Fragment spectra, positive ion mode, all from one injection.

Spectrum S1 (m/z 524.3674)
(184.072 1.00) C5H15NO4P+
(104.106 0.51) C5H14NO+
(524.370 0.14) precursor
(506.357 0.11) C26H53NO6P+ loss of H2O
(270.277 0.05) C17H36NO+
(468.240 0.04)
(341.302 0.03)
(258.109 0.02)
Result: Lipid: LPC 18:0 (C26H54NO7P, [M+H]+). Elutes at 22.3 min.

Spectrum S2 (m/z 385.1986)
(325.178 1.00) C21H25O3+ loss of C2H4O2
(385.197 0.40) precursor
(329.134 0.40)
(233.149 0.24)
(287.126 0.16) C17H19O4+ loss of C6H10O
(269.115 0.06) C17H17O3+
(315.227 0.06)
(93.069 0.06) C7H9+
(343.187 0.05) C21H27O4+ loss of C2H2O
(91.054 0.05) C7H7+
(221.116 0.05) C13H17O3+
(191.142 0.05) C13H19O+
(303.226 0.05)
(221.150 0.05)
Result: Ion formula C23H29O5+; adduct and structure open. Estimated probability 0.99. Elutes at 22.5 min.

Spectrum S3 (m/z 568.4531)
(568.454 1.00) precursor
(195.137 0.33) C12H19O2+
(281.173 0.27) C16H25O4+
(167.106 0.15) C10H15O2+
(358.220 0.12) C18H32NO6+
(115.075 0.10) C6H11O2+
(332.314 0.09) C19H42NO3+
(298.309 0.05) C19H40NO+
(225.111 0.05) C12H17O4+
(104.070 0.04) C4H10NO2+
(177.126 0.04) C12H17O+
(137.095 0.04) C9H13O+
(237.147 0.03) C14H21O3+
(506.417 0.03) C31H56NO4+ loss of C2H6O2
Result: Ion formula C33H62NO6+; adduct and structure open. Estimated probability 0.93. Elutes at 24.8 min.

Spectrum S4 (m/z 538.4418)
(538.443 1.00) precursor
(520.433 0.40) C32H58NO4+ loss of H2O
(270.277 0.19) C17H36NO+
(295.188 0.10) C17H27O4+
(356.240 0.04) C19H34NO5+
(338.230 0.04) C19H32NO4+
(226.251 0.02) C15H32N+
(288.288 0.02)
(227.255 0.01)
(167.066 0.01)
Result: Tentative composition C32H60NO5+. Estimated probability 0.88. Elutes at 25.6 min.

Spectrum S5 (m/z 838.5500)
(653.549 1.00) C43H73O4+
(821.464 0.49)
(573.308 0.28)
(820.475 0.15)
(578.526 0.08)
(705.371 0.05)
(625.372 0.05)
(700.486 0.05)
(723.316 0.04)
(475.291 0.03)
(183.969 0.03)
(652.562 0.03)
(627.592 0.02)
(577.569 0.02)
Result: phosphatidylserine; PS 40:5; C46H80NO10P; [M+H]+. Elutes at 25.9 min.

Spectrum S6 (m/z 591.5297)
(591.530 1.00) precursor
(95.085 0.62) C7H11+
(109.100 0.42) C8H13+
(97.101 0.32) C7H13+
(123.116 0.24) C9H15+
(135.116 0.23) C10H15+
(121.100 0.23) C9H13+
(265.251 0.17) C18H33O+
(111.116 0.16) C8H15+
(149.131 0.14) C11H17+
(137.131 0.12) C10H17+
(151.147 0.07) C11H19+
(247.240 0.06) C18H31+
(93.069 0.06) C7H9+
Result: Ion C38H71O4+, likely [M+H-H2O]+ of C38H72O5; structure open. Estimated probability 0.95. Elutes at 27.1 min.

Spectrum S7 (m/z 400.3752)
(298.308 1.00) C19H40NO+
(129.090 0.98) C7H13O2+
(400.376 0.67) precursor
(157.121 0.03)
(270.277 0.03)
Result: Tentative composition C24H50NO3+. Estimated probability 0.71. Elutes at 29.0 min.

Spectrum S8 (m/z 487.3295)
(375.205 1.00) C22H32O3P+
(431.268 0.26) C26H40O3P+ loss of C4H8
(319.144 0.12) C18H24O3P+
(270.277 0.03)
(487.331 0.02) precursor
Result: Ion C30H48O3P+, likely [M+H]+ of C30H47O3P; structure open. Estimated probability 0.97. Elutes at 29.1 min.
Chance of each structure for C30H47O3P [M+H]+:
- CCP(=O)(Oc1ccc(C(C)(C)C)cc1C(C)(C)C)Oc1ccc(C(C)(C)C)cc1C(C)(C)C (in silico), p=8%
- bis(2,4-ditert-butyl-6-methylphenyl) hydrogen phosphite, Cc1cc(C(C)(C)C)cc(C(C)(C)C)c1OP(O)Oc1c(C)cc(C(C)(C)C)cc1C(C)(C)C, p=6%
- bis(2,4-ditert-butylphenyl) ethyl phosphite, CCOP(Oc1ccc(C(C)(C)C)cc1C(C)(C)C)Oc1ccc(C(C)(C)C)cc1C(C)(C)C, p=4%
- bis(2,6-ditert-butyl-4-methylphenyl) hydrogen phosphite, Cc1cc(C(C)(C)C)c(OP(O)Oc2c(C(C)(C)C)cc(C)cc2C(C)(C)C)c(C(C)(C)C)c1, p=4%
- other, p=78%

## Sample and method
Source: Homo sapiens
Mass spectrometer: LTQ Orbitrap Velos
Study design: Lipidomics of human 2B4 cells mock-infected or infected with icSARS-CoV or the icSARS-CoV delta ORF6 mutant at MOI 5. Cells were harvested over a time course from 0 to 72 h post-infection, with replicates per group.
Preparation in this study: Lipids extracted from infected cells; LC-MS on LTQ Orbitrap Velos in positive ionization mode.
Time: 0 h post-infection
Treatment: icSARS-CoV infection
Strain: 2B4
Material: cells
Method: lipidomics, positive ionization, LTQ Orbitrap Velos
Dose: MOI 5
Title: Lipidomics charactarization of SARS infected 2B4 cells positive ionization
